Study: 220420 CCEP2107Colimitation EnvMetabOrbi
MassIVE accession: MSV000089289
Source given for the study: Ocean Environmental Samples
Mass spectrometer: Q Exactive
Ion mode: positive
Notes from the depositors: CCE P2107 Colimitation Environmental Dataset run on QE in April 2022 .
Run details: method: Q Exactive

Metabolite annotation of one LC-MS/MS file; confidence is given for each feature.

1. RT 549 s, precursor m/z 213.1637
  81.0702 <609> C6H9+
  88.0758 <921>
  93.0701 <664> C7H9+
  95.0856 <582> C7H11+
  107.0857 <969> C8H11+
  111.1170 <1053> C8H15+
  117.0697 <518> C9H9+ loss of C7H12
  119.0855 <576> C9H11+ loss of C7H10
  121.1012 <804> C9H13+ loss of C7H8
  129.0699 <529> C10H9+ loss of C6H12
  131.0858 <1461> C10H11+ loss of C6H10
  135.1171 <523> C10H15+ loss of C6H6
  143.0857 <820> C11H11+ loss of C5H10
  145.1012 <1020> C11H13+ loss of C5H8
  157.1013 <1185> C12H13+ loss of C4H8
  171.1169 <2131> C13H15+ loss of C3H6
  185.1324 <805> C14H17+ loss of C2H4
  213.1635 <10000> precursor
-> Composition C16H21+; not identified further.

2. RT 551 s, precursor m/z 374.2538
  115.0754 <7910> C6H11O2+
  159.1170 <2000> C12H15+
  161.0963 <1575> C11H13O+
  175.1119 <4346> C12H15O+
  177.1275 <1931> C12H17O+
  205.1224 <2913> C13H17O2+
  211.1483 <4253> C16H19+
  215.1433 <2849>
  229.1590 <7051> C16H21O+
  233.1538 <2622>
  239.1434 <2961>
  247.1696 <3521> C16H23O2+
  257.1538 <10000> C17H21O2+
  265.1803 <2423> C16H25O3+
  275.1643 <9814> C17H23O3+ loss of C2H13NO3
  289.1799 <8691> C18H25O3+ loss of CH11NO3
  293.1746 <2734> C17H25O4+ loss of C2H11NO2
  307.1907 <4839> C18H27O4+ loss of CH9NO2
-> Likely formula C19H32O6 ([M+NH4]+, ion C19H36NO6+).

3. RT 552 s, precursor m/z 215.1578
  81.0701 <3455> C6H9+
  83.0857 <3743> C6H11+
  88.0217 <2739> C3H6NS+
  95.0856 <7856> C7H11+
  105.0700 <823> C8H9+
  116.0530 <10000> C5H10NS+ loss of C6H13N
  123.0441 <1475>
  123.0805 <4199>
  130.1590 <768> C8H20N+ loss of C3H3NS
  142.0683 <1129> C7H12NS+ loss of C4H11N
  155.1067 <2625>
  159.0807 <1011>
  159.1170 <1102>
  169.1012 <912>
  172.0885 <785>
  187.1117 <1798>
  197.0961 <740>
  215.1582 <6631> precursor
-> Likely formula C11H22N2S ([M+H]+, ion C11H23N2S+).

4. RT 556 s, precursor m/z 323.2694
  81.0702 <355>
  93.0700 <699> C7H9+
  95.0856 <1791> C7H11+
  97.0649 <2595> C6H9O+
  107.0856 <452> C8H11+
  109.1013 <491> C8H13+
  113.0962 <5269> C7H13O+
  114.0915 <576> C6H12NO+
  119.0855 <395>
  126.0914 <358>
  133.1012 <345>
  137.0963 <583> C9H13O+
  155.1068 <10000> C9H15O2+
  193.1589 <1058> C13H21O+
  210.1854 <638> C13H24NO+
  245.1535 <372>
  306.2430 <2385> C19H32NO2+ loss of NH3
  323.2695 <1152> precursor
-> Ion formula probably C19H35N2O2+.

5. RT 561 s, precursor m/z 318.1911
  95.0855 <297>
  107.0856 <1129> C8H11+
  113.0598 <10000> C6H9O2+
  115.0390 <326>
  135.0805 <619> C9H11O+
  149.0962 <607> C10H13O+
  163.0755 <759> C10H11O2+
  177.0911 <559>
  181.1224 <776> C11H17O2+
  183.1167 <343>
  191.1068 <297>
  197.1326 <1078>
  209.1171 <744> C12H17O3+
  237.1119 <512> C13H17O4+ loss of C2H11NO2
  241.1431 <662> C13H21O4+ loss of C2H7NO2
  269.1393 <746> C14H21O5+ loss of CH7NO
  283.1697 <338>
  301.1802 <396>
-> Likely formula C15H24O6 ([M+NH4]+, ion C15H28NO6+).

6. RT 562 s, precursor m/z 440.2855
  81.0702 <920> C6H9+
  89.0599 <746> C4H9O2+
  95.0856 <1453> C7H11+
  97.0649 <1571> C6H9O+
  97.1013 <1205> C7H13+
  101.0598 <865> C5H9O2+
  107.0856 <950> C8H11+
  109.1013 <1089> C8H13+
  113.0961 <2178> C7H13O+
  117.0547 <7065> C5H9O3+
  125.0962 <2084> C8H13O+
  133.0860 <839> C6H13O3+
  155.1068 <7935> C9H15O2+
  157.1225 <1522> C9H17O2+
  161.0810 <1004> C7H13O4+
  169.1225 <10000> C10H17O2+
  231.1862 <1917>
  267.1440 <1201> C11H23O7+
-> Likely formula C20H38O9 ([M+NH4]+, ion C20H42NO9+).

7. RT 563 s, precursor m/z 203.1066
  105.0699 <1050> C8H9+ loss of C5H6O2
  115.0543 <1251> C9H7+ loss of C4H8O2
  117.0699 <1655> C9H9+ loss of C4H6O2
  119.0856 <1268> C9H11+ loss of C4H4O2
  128.0622 <7388> C10H8+•
  129.0699 <1658> C10H9+ loss of C3H6O2
  133.1012 <1836> C10H13+ loss of C3H2O2
  143.0496 <1177> C10H7O+ loss of C3H8O
  143.0857 <10000> C11H11+ loss of C2H4O2
  145.0648 <2837> C10H9O+ loss of C3H6O
  153.0701 <1038> C12H9+ loss of CH6O2
  157.1015 <1152> C12H13+ loss of CH2O2
  161.0963 <1490> C11H13O+ loss of C2H2O
  161.1325 <1298>
  171.0806 <5444> C12H11O+ loss of CH4O
  175.1122 <1219> C12H15O+ loss of CO
  188.0835 <1313> C12H12O2+•
  203.1066 <7954> precursor
-> Composition C13H15O2+; not identified further.

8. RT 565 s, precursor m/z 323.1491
  81.0701 <1857> C6H9+
  95.0856 <2169> C7H11+
  121.1013 <1495> C9H13+
  189.0912 <1829> C12H13O2+
  193.1585 <2524> C13H21O+
  199.0755 <2585>
  203.1068 <1792> C13H15O2+
  211.0603 <1741> C10H11O5+
  217.0862 <5015> C13H13O3+
  227.0703 <1725> C14H11O3+ loss of C3H12O3
  231.1018 <6562> C14H15O3+ loss of C3H8O3
  241.1738 <7432>
  249.1115 <1737> C14H17O4+ loss of C3H6O2
  259.0968 <5132> C15H15O4+ loss of C2H8O2
  263.1280 <3655> C15H19O4+ loss of C2H4O2
  273.1123 <1554> C16H17O4+ loss of CH6O2
  291.1234 <10000> C16H19O5+ loss of CH4O
  306.2430 <5146>
-> Composition C17H23O6+; not identified further.

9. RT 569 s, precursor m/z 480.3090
  81.0701 <2299> C6H9+
  83.0858 <1580> C6H11+
  86.0966 <1741> C5H12N+
  93.0699 <1670> C7H9+
  95.0856 <3542> C7H11+
  104.1071 <8057> C5H14NO+
  107.0855 <2507> C8H11+
  109.1013 <3923> C8H13+
  116.1071 <1420> C6H14NO+
  121.1013 <4399> C9H13+
  135.1169 <3721> C10H15+
  184.0735 <10000> C5H15NO4P+
  191.1795 <6577> C14H23+
  209.1902 <7871> C14H25O+
  227.2003 <1775> C14H27O2+
  283.2275 <6553> C17H31O3+
  301.2378 <2832> C17H33O4+
  480.3155 <1812>
-> [M+H]+ of LPC 15:1, C23H46NO7P (rule-based lipid annotation).

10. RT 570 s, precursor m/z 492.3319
  79.0544 <419> C6H7+
  81.0701 <496> C6H9+
  91.0543 <464> C7H7+
  93.0700 <415> C7H9+
  95.0492 <318> C6H7O+
  95.0856 <436> C7H11+
  104.1071 <1080>
  105.0699 <537> C8H9+
  107.0855 <358> C8H11+
  109.1012 <366> C8H13+
  119.0856 <487> C9H11+
  131.0858 <297> C10H11+
  133.1013 <326> C10H13+
  144.1021 <1289> C7H14NO2+
  184.0735 <1249>
  236.1495 <6680> C10H22NO5+
  474.3218 <3218> C28H44NO5+ loss of H2O
  492.3327 <10000> precursor
-> [M+H]+ of LDGTS 18:5, C28H45NO6 (rule-based lipid annotation). Double-bond position and branching are not determined.

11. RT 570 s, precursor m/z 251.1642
  93.0700 <439> C7H9+
  95.0856 <488> C7H11+
  107.0856 <532> C8H11+
  119.0856 <495> C9H11+
  121.1012 <448> C9H13+
  131.0856 <1193> C10H11+
  133.1015 <505> C10H13+
  135.0804 <448> C9H11O+
  145.1012 <1028> C11H13+
  149.0963 <626> C10H13O+
  159.1168 <443> C12H15+ loss of C3H8O3
  173.1327 <2900> C13H17+ loss of C2H6O3
  177.0910 <886> C11H13O2+ loss of C4H10O
  177.1275 <560> C12H17O+ loss of C3H6O2
  191.1069 <689> C12H15O2+ loss of C3H8O
  191.1431 <2942> C13H19O+ loss of C2H4O2
  219.1382 <10000> C14H19O2+ loss of CH4O
  251.1642 <1572> precursor
-> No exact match. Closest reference: Methyl jasmonate, CCC=CCC1C(=O)CCC1CC(=O)OC ([M+H]+ 225.1485), shifted by +26.0157 (+C2H2). 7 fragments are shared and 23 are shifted. So [M+H]+ of C15H22O3. Likely change: C2H2 more (two carbons and a double bond). The scaffold is a hypothesis.

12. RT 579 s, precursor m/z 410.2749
  79.0544 <258>
  81.0701 <1224> C6H9+
  83.0493 <251>
  87.0441 <229>
  89.0598 <232>
  93.0700 <721> C7H9+
  95.0856 <662> C7H11+
  97.0649 <728> C6H9O+
  97.1013 <763> C7H13+
  99.0441 <242>
  111.1169 <875> C8H15+
  117.0547 <4380> C5H9O3+
  121.1012 <2125> C9H13+
  139.1118 <9761> C9H15O+
  163.0970 <247>
  171.1380 <10000> C10H19O2+
  183.1381 <3330> C11H19O2+
  223.1176 <1465> C9H19O6+
-> Likely formula C19H36O8 ([M+NH4]+, ion C19H40NO8+).

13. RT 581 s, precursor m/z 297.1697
  81.0700 <1075> C6H9+
  93.0701 <807> C7H9+
  95.0857 <1382> C7H11+
  101.0598 <7114> C5H9O2+
  105.0700 <820> C8H9+
  107.0856 <1409> C8H11+
  109.1012 <1049> C8H13+
  119.0856 <866> C9H11+
  121.1015 <754> C9H13+
  129.0547 <10000> C6H9O3+
  135.0806 <735> C9H11O+
  137.0964 <1846> C9H13O+
  163.0756 <1289> C10H11O2+
  205.1225 <5415> C13H17O2+ loss of C3H8O3
  227.1070 <1404> C15H15O2+ loss of CH10O3
  233.1174 <8120> C14H17O3+ loss of C2H8O2
  237.1463 <980>
  265.1437 <2087> C15H21O4+ loss of CH4O
-> Likely formula C16H24O5 ([M+H]+, ion C16H25O5+).

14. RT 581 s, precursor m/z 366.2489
  79.0544 <210>
  81.0701 <1183> C6H9+
  83.0493 <249>
  93.0699 <706> C7H9+
  95.0856 <580> C7H11+
  97.0649 <655> C6H9O+
  97.1012 <690> C7H13+
  111.1169 <908> C8H15+
  117.0547 <3044> C5H9O3+
  121.1012 <2115> C9H13+
  139.1118 <9878> C9H15O+
  161.0810 <322>
  171.1380 <10000> C10H19O2+
  179.0915 <732> C7H15O5+
  183.1380 <1859> C11H19O2+
-> Likely formula C17H32O7 ([M+NH4]+, ion C17H36NO7+).

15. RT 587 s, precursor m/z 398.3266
  81.0701 <3418> C6H9+
  85.0286 <10000> C4H5O2+
  91.0543 <4292> C7H7+
  93.0700 <3413> C7H9+
  95.0856 <2634> C7H11+
  105.0699 <3159> C8H9+
  107.0856 <2898> C8H11+
  117.0699 <4429> C9H9+
  119.0856 <3872> C9H11+
  131.0857 <3389> C10H11+
  133.1013 <5684> C10H13+
  145.1013 <2632> C11H13+
  157.1012 <2942> C12H13+
  159.1169 <2683> C12H15+
  161.0963 <6592> C11H13O+
  183.1170 <3240> C14H15+
  201.1276 <2445> C14H17O+
  398.3264 <6592> precursor
-> Ion formula probably C23H44NO4+.

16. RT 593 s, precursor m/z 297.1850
  91.0543 <204>
  95.0856 <209>
  107.0856 <1794> C8H11+
  149.0963 <10000> C10H13O+
  213.1639 <564> C16H21+ loss of C4H4O2
  237.1660 <227>
  255.1745 <1348> C18H23O+ loss of C2H2O
  297.1851 <2194> precursor
-> Composition C20H25O2+; not identified further.

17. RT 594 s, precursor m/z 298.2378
  81.0701 <7615> C6H9+
  93.0699 <5534> C7H9+
  95.0856 <6745> C7H11+
  107.0856 <5601> C8H11+
  109.1013 <6069> C8H13+
  119.0856 <3931> C9H11+
  121.1013 <7579> C9H13+
  133.1013 <5411> C10H13+
  135.1169 <3937> C10H15+
  147.1170 <5223> C11H15+
  149.0962 <7591> C10H13O+
  150.0998 <6159>
  203.1796 <7609> C15H23+ loss of C2H9NO3
  221.1902 <5075> C15H25O+ loss of C2H7NO2
  238.2160 <5625> C15H28NO+ loss of C2H4O2
  249.1851 <10000> C16H25O2+ loss of CH7NO
  263.2006 <7850> C17H27O2+ loss of H2O + NH3
  266.2114 <8955> C16H28NO2+ loss of CH4O
-> Composition C17H32NO3+; not identified further.

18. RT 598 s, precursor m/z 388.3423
  81.0701 <237>
  84.0810 <202>
  88.0759 <807> C4H10NO+
  89.0599 <304>
  95.0856 <269>
  99.0442 <231>
  109.1012 <204>
  114.0915 <1206> C6H12NO+
  132.1020 <10000> C6H14NO2+
  150.1125 <329>
  151.0967 <269>
  283.2634 <8252> C18H35O2+
  291.2530 <276>
  388.3426 <7139> precursor
-> Composition C22H46NO4+; not identified further.

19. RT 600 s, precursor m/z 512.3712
  81.0701 <444> C6H9+
  86.0966 <1113> C5H12N+
  89.0599 <706>
  93.0699 <477> C7H9+
  95.0857 <537> C7H11+
  104.1071 <10000> C5H14NO+
  107.0855 <536> C8H11+
  109.1013 <592> C8H13+
  119.0855 <503> C9H11+
  121.1011 <479> C9H13+
  125.0000 <613> C2H6O4P+
  133.0863 <416>
  133.1013 <384>
  135.0804 <403> C9H11O+
  145.1015 <417> C11H13+
  184.0736 <1733> C5H15NO4P+
  283.1753 <409>
  512.3754 <2185> precursor
-> Likely formula C25H54NO7P ([M+H]+, ion C25H55NO7P+).
Structure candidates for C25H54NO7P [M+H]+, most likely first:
  1-O-(2-methoxyhexadecyl)-glycerol-3-phosphocholine, CCCCCCCCCCCCCCC(COCC(O)COP(=O)([O-])OCC[N+](C)(C)C)OC, p=0.24
  something else, p=0.76

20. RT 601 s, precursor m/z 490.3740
  86.0966 <344>
  104.1070 <9570> C5H14NO+
  132.1020 <1979> C6H14NO2+
  490.3733 <10000> precursor
-> Composition C26H52NO7+; not identified further.

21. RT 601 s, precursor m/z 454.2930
  81.0702 <569> C6H9+
  83.0858 <518> C6H11+
  85.1015 <403> C6H13+
  93.0701 <413> C7H9+
  95.0494 <353>
  95.0857 <1058> C7H11+
  107.0859 <593> C8H11+
  109.1014 <944> C8H13+
  119.0856 <502> C9H11+
  121.1013 <448> C9H13+
  123.1169 <375>
  133.1013 <360>
  145.1011 <403> C11H13+
  149.0961 <364>
  155.0105 <737> C3H8O5P+
  282.2799 <793> C18H36NO+
  313.2741 <10000> C19H37O3+
  393.2411 <466> C19H38O6P+ loss of C2H7NO
-> [M+H]+ of LPE 16:0, C21H44NO7P (rule-based lipid annotation). The spectrum gives chain length, not branching or attachment site.

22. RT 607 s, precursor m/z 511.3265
  81.0701 <1835> C6H9+
  83.0494 <1327> C5H7O+
  93.0700 <1527> C7H9+
  95.0492 <2413> C6H7O+
  95.0857 <1143> C7H11+
  107.0857 <2095> C8H11+
  109.0650 <1365> C7H9O+
  109.1013 <10000> C8H13+
  119.0857 <1975> C9H11+
  121.1013 <1279> C9H13+
  123.1169 <1260> C9H15+
  135.0806 <1120> C9H11O+
  137.0599 <1335> C8H9O2+
  145.1012 <1127> C11H13+
  151.1120 <1179> C10H15O+
  159.1168 <1404> C12H15+
  169.0861 <1534> C9H13O3+
  193.1591 <1309> C13H21O+
-> Likely formula C28H46O8 ([M+H]+, ion C28H47O8+).

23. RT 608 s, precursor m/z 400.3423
  81.0701 <714> C6H9+
  85.0286 <569> C4H5O2+
  93.0700 <472> C7H9+
  95.0856 <886> C7H11+
  99.0442 <4097> C5H7O2+
  107.0857 <583> C8H11+
  109.1014 <411> C8H13+
  119.0858 <450> C9H11+
  121.1014 <460> C9H13+
  133.1013 <424> C10H13+
  135.1170 <360>
  155.1068 <393>
  161.1327 <605> C12H17+
  224.1649 <581>
  226.1806 <1395> C13H24NO2+
  283.2635 <10000> C18H35O2+
  297.2987 <372>
  400.3427 <4661> precursor
-> Ion formula probably C23H46NO4+.

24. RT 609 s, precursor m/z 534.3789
  81.0701 <313> C6H9+
  93.0699 <254> C7H9+
  95.0856 <606> C7H11+
  107.0856 <260> C8H11+
  112.0757 <580> C6H10NO+
  113.0960 <257> C7H13O+
  119.0857 <256> C9H11+
  121.1012 <228> C9H13+
  133.1013 <243> C10H13+
  156.1022 <217> C8H14NO2+
  173.1327 <233> C13H17+
  190.1591 <248> C13H20N+
  208.1697 <1026> C13H22NO+
  264.1959 <327> C16H26NO2+
  282.2067 <343> C16H28NO3+
  498.3580 <497> C31H48NO4+ loss of 2 H2O
  516.3688 <2056> C31H50NO5+ loss of H2O
  534.3791 <10000> precursor
-> Composition C31H52NO6+; not identified further.

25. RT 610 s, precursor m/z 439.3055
  81.0701 <2407> C6H9+
  83.0494 <1160> C5H7O+
  93.0700 <1931> C7H9+
  95.0492 <5200> C6H7O+
  95.0856 <1720> C7H11+
  107.0856 <1719> C8H11+
  109.0649 <1989> C7H9O+
  109.1013 <10000> C8H13+
  119.0856 <1203> C9H11+
  121.1013 <1346> C9H13+
  123.1168 <1148> C9H15+
  135.1168 <1304> C10H15+
  137.0598 <2800> C8H9O2+
  141.0910 <1545> C8H13O2+
  145.1014 <1265> C11H13+
  159.1171 <1616> C12H15+
  169.0861 <4177> C9H13O3+
  193.1588 <1467> C13H21O+
-> Composition C25H43O6+; not identified further.

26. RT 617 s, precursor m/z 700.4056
  83.0848 <1595> C6H11+
  109.1013 <731> C8H13+
  111.0805 <941> C7H11O+
  129.0911 <345>
  204.1146 <486>
  225.0913 <696> C15H13O2+
  243.1018 <379>
  253.0866 <343>
  271.0966 <348>
  285.1118 <394>
  289.1070 <343>
  419.1853 <792>
  421.2014 <1462> C26H29O5+
  437.1960 <7559> C26H29O6+
  439.2117 <431> C26H31O6+
  455.2067 <10000> C26H31O7+
  647.3572 <952> C39H51O8+ loss of 2 H2O + NH3
  665.3682 <1085> C39H53O9+ loss of H2O + NH3
-> Likely formula C39H54O10 ([M+NH4]+, ion C39H58NO10+).

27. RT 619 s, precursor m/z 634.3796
  81.0700 <2715> C6H9+
  83.0858 <4438> C6H11+
  93.0702 <2433> C7H9+
  97.1013 <5439> C7H13+
  107.0856 <4077> C8H11+
  109.1015 <2581> C8H13+
  111.0804 <2700> C7H11O+
  121.1014 <2322> C9H13+
  125.0962 <7739> C8H13O+
  135.0807 <3420> C9H11O+
  184.0736 <2935> C9H12O4+•
  203.1279 <4397> C10H19O4+
  213.1121 <9106> C11H17O4+
  227.1271 <4338> C12H19O4+
  415.2327 <10000> C21H35O8+
  429.2477 <3655> C22H37O8+
  443.2635 <5771> C23H39O8+
  599.3436 <3748> C31H51O11+ loss of H2O + NH3
-> Likely formula C31H52O12 ([M+NH4]+, ion C31H56NO12+).

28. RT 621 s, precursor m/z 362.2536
  83.0493 <1595> C5H7O+
  97.0649 <1211> C6H9O+
  101.0598 <1934> C5H9O2+
  111.0441 <10000> C6H7O2+
  115.0754 <3872> C6H11O2+
  129.0547 <4236> C6H9O3+
  135.1169 <2142> C10H15+
  143.0704 <5825> C7H11O3+
  147.0653 <1177> C6H11O4+
  153.1275 <3818> C10H17O+
  161.0810 <4714> C7H13O4+
  163.0755 <926> C10H11O2+
  164.0789 <884>
  185.1537 <2686> C11H21O2+
  281.1751 <1613> C16H25O4+ loss of C2H11NO2
  299.1852 <809> C16H27O5+ loss of C2H9NO
  313.2036 <989>
  331.2118 <1731> C17H31O6+ loss of CH5N
-> Likely formula C18H32O6 ([M+NH4]+, ion C18H36NO6+). Likely class: Fatty Acyls.

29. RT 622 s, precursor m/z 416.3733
  84.0809 <242>
  88.0758 <768> C4H10NO+
  95.0856 <205>
  114.0915 <1283> C6H12NO+
  132.1020 <10000> C6H14NO2+
  150.1125 <410> C6H16NO3+
  169.1223 <206>
  283.2632 <259>
  311.2947 <7466> C20H39O2+
  416.3737 <6909> precursor
-> Composition C24H50NO4+; not identified further.
